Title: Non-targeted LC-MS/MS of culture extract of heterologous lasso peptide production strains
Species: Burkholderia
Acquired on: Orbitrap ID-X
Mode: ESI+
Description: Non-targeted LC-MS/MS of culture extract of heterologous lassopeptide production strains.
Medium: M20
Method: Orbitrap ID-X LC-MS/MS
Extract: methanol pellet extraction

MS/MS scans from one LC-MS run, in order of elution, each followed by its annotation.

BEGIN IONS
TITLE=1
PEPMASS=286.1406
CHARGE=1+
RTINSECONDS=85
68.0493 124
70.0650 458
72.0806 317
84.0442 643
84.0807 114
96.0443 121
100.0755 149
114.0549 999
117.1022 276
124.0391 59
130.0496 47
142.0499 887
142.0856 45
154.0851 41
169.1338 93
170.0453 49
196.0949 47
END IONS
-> Likely formula C12H19N3O5 ([M+H]+, ion C12H20N3O5+). Estimated probability 0.86.

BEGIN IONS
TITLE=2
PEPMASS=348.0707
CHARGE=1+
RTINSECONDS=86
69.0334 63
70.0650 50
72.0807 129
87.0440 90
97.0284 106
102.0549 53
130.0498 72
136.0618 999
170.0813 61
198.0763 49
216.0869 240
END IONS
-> Fragments: 136.0618 C5H6N5+, 130.0498 C5H8NO3+, 97.0284 C5H5O2+, 87.0440 C4H7O2+, 72.0807 C4H10N+, 69.0334 C4H5O+. adenosine 5'-monophosphate, Nc1ncnc2c1ncn2C1OC(COP(=O)(O)O)C(O)C1O or a close isomer (C10H14N5O7P, [M+H]+). Estimated probability 0.93.
Chance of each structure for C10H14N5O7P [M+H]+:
  adenosine 5'-monophosphate, Nc1ncnc2c1ncn2C1OC(COP(=O)(O)O)C(O)C1O: 0.44
  2'-Adenylic acid, Nc1ncnc2c1ncn2C1OC(CO)C(O)C1OP(=O)(O)O: 0.18
  3'-AMP, Nc1ncnc2c1ncn2C1OC(CO)C(OP(=O)(O)O)C1O: 0.06
  9-(5-O-phosphono-ribofuranosyl)-9H-purin-2-amine, Nc1ncc2ncn(C3OC(COP(=O)(O)O)C(O)C3O)c2n1: 0.04
  Alpha-adenosine monophosphate, Nc1ncnc2ncn(C3OC(COP(=O)(O)O)C(O)C3O)c12: 0.04
  other: 0.24

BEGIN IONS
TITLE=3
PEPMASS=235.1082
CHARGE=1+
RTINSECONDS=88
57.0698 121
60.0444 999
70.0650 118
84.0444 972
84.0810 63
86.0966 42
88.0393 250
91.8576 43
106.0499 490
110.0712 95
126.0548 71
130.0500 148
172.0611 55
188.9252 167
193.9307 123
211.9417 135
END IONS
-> Main product ions: 84.0444 C4H6NO+, 60.0444 C2H6NO+. Ion formula C12H15N2O3+; adduct and structure open. Estimated probability 0.95.

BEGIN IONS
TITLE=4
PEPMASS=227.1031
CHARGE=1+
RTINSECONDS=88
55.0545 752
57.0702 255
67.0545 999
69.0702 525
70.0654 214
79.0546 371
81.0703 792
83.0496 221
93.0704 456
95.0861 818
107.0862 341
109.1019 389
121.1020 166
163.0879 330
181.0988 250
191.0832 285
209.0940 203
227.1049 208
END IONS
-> Tentative composition C10H15N2O4+. Estimated probability 0.87.

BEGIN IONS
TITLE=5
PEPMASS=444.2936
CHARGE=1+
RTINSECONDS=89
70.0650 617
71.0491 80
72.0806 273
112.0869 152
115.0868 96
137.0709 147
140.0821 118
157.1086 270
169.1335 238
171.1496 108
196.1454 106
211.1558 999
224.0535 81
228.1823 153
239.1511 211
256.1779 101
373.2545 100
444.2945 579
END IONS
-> Main product ions: 239.1511 C11H19N4O2+, 211.1558 C10H19N4O+, 169.1335 C9H17N2O+, 157.1086 C6H13N4O+, 72.0806 C4H10N+, 70.0650 C4H8N+. Likely formula C19H37N7O5 ([M+H]+, ion C19H38N7O5+). Class: Carboxylic acids and derivatives. Estimated probability 0.99.
Chance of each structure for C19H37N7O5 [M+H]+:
  CC(NC(=O)C(NC(=O)C(NC(=O)C(N)CCCNC(=N)N)C(C)C)C(C)C)C(=O)O (in silico): 0.13
  other: 0.87

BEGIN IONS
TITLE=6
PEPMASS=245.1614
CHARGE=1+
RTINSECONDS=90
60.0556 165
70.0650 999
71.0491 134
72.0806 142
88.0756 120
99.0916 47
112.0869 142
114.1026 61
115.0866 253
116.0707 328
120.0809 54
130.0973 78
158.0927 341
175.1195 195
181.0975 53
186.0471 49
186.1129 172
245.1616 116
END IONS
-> C4:0 N-Acyl Arginine, C10H20N4O3, [M+H]+, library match (level 2). SMILES CCCC(=O)NC(CCCN=C(N)N)C(=O)O

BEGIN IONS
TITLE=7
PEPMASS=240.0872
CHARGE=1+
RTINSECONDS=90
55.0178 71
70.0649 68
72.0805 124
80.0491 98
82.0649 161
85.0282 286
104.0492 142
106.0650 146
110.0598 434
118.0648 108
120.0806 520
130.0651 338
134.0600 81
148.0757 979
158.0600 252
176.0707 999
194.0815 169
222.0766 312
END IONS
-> Fragments: 222.0766 C11H12NO4+, 176.0707 C10H10NO2+, 148.0757 C9H10NO+, 130.0651 C9H8N+, 120.0806 C8H10N+, 110.0598 C6H8NO+. Ion formula C11H14NO5+; adduct and structure open. Estimated probability 1.00.

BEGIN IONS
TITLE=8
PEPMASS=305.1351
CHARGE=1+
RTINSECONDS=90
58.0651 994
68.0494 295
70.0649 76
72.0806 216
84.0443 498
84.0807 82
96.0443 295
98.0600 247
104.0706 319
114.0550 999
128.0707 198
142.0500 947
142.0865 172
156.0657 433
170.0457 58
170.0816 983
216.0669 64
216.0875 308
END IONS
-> Fragment formulas: 170.0816 C8H12NO3+, 114.0550 C5H8NO2+, 58.0651 C3H8N+. Likely formula C12H20N2O7 ([M+H]+, ion C12H21N2O7+). Estimated probability 0.97.

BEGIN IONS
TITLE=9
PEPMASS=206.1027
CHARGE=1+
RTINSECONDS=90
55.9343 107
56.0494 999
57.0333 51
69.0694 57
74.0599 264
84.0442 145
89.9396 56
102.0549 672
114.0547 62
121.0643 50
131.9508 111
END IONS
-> Fragments: 102.0549 C4H8NO2+, 84.0442 C4H6NO+, 74.0599 C3H8NO+, 56.0494 C3H6N+. Likely formula C8H15NO5 ([M+H]+, ion C8H16NO5+). Estimated probability 0.93.

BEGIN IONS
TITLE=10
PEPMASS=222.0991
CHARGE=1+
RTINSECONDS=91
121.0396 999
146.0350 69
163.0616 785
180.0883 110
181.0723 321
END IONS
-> Ion formula C9H12N5O2+; adduct and structure open. Estimated probability 1.00.

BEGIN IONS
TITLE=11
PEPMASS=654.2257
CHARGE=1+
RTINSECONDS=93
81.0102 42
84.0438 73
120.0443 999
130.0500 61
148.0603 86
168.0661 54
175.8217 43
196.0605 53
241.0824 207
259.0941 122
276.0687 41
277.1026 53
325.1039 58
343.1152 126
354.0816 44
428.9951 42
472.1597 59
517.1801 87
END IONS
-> Likely formula C27H35N5O14 ([M+H]+, ion C27H36N5O14+). Estimated probability 0.93.
Chance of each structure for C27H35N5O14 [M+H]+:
  Nc1ccc(C(=O)NC(CCC(=O)NC(CCC(=O)NC(CCC(=O)NC(CCC(=O)O)C(=O)O)C(=O)O)C(=O)O)C(=O)O)cc1 (in silico): 0.22
  other: 0.78

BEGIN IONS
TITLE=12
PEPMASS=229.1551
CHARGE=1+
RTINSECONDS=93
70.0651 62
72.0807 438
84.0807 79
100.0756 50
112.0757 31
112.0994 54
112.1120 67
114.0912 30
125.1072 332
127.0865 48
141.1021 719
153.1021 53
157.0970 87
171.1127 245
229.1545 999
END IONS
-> Assigned ions: 171.1127 C8H15N2O2+, 141.1021 C7H13N2O+, 125.1072 C7H13N2+, 72.0807 C4H10N+. Ion formula C11H21N2O3+; adduct and structure open. Estimated probability 0.93.

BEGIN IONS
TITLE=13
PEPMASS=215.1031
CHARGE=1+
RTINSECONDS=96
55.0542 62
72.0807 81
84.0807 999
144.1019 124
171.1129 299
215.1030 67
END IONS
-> Likely formula C9H14N2O4 ([M+H]+, ion C9H15N2O4+). Estimated probability 0.73.

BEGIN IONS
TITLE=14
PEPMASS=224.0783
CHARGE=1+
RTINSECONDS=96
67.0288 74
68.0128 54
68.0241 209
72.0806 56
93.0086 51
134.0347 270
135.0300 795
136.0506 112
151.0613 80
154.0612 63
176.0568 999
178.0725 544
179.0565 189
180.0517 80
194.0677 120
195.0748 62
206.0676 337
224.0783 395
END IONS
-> Likely formula C8H9N5O3 ([M+H]+, ion C8H10N5O3+). Estimated probability 0.93.
Chance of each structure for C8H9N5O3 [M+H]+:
  2-amino-6-[(1S)-1,2-dihydroxyethyl]-3H-pteridin-4-one, Nc1nc2ncc(C(O)CO)nc2c(=O)[nH]1: 0.16
  2-[(3-hydroxy-2-oxopropyl)amino]-1,7-dihydropurin-6-one, O=C(CO)CNc1nc2nc[nH]c2c(=O)[nH]1: 0.03
  CC(O)C(=O)Nc1nc2nc[nH]c2c(=O)[nH]1 (in silico): 0.03
  other: 0.78

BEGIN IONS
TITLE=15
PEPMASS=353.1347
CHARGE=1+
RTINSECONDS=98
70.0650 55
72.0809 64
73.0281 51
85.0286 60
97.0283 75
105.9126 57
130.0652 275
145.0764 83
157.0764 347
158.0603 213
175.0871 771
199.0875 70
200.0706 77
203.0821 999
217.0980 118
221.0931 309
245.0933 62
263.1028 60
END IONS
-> Main product ions: 203.0821 C11H11N2O2+, 175.0871 C10H11N2O+. Likely formula C16H20N2O7 ([M+H]+, ion C16H21N2O7+). Estimated probability 0.97.

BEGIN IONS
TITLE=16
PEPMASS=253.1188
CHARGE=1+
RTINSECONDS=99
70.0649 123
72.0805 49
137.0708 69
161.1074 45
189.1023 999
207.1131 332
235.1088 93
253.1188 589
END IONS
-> Likely formula C12H16N2O4 ([M+H]+, ion C12H17N2O4+). Estimated probability 0.90.
Chance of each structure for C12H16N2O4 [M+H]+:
  3-ethyl-2,5-pyrazinedipropanoic acid, CCc1nc(CCC(=O)O)cnc1CCC(=O)O: 0.13
  O=C(O)C1=C(C2NCCCC2C(=O)O)NCC=C1: 0.03
  other: 0.84

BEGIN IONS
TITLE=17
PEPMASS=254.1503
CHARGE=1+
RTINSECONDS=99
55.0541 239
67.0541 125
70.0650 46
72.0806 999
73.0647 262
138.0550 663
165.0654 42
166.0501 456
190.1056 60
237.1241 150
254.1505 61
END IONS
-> Likely formula C12H19N3O3 ([M+H]+, ion C12H20N3O3+). Estimated probability 0.96.
Chance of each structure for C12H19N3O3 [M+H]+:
  CC1=C(CCC(=O)NCCCCN)C(=O)NC1=O (in silico): 0.17
  other: 0.83

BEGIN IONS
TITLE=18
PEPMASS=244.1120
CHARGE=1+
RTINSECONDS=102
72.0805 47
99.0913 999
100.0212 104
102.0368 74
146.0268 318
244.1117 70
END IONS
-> Fragment formulas: 146.0268 C5H8NO2S+, 100.0212 C4H6NS+, 99.0913 C5H11N2+. Tentative composition C10H18N3O2S+. Estimated probability 0.81.

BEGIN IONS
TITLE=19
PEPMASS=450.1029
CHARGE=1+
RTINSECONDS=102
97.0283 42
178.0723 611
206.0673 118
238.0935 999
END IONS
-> Ion formula C14H21N5O10P+; adduct and structure open. Estimated probability 0.94.

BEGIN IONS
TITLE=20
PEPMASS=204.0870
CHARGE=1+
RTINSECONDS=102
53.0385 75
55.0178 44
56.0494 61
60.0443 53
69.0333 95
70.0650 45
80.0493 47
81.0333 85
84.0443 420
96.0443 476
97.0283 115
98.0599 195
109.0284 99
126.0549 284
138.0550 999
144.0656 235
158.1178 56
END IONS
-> Ion formula C8H14NO5+; adduct and structure open. Estimated probability 1.00.
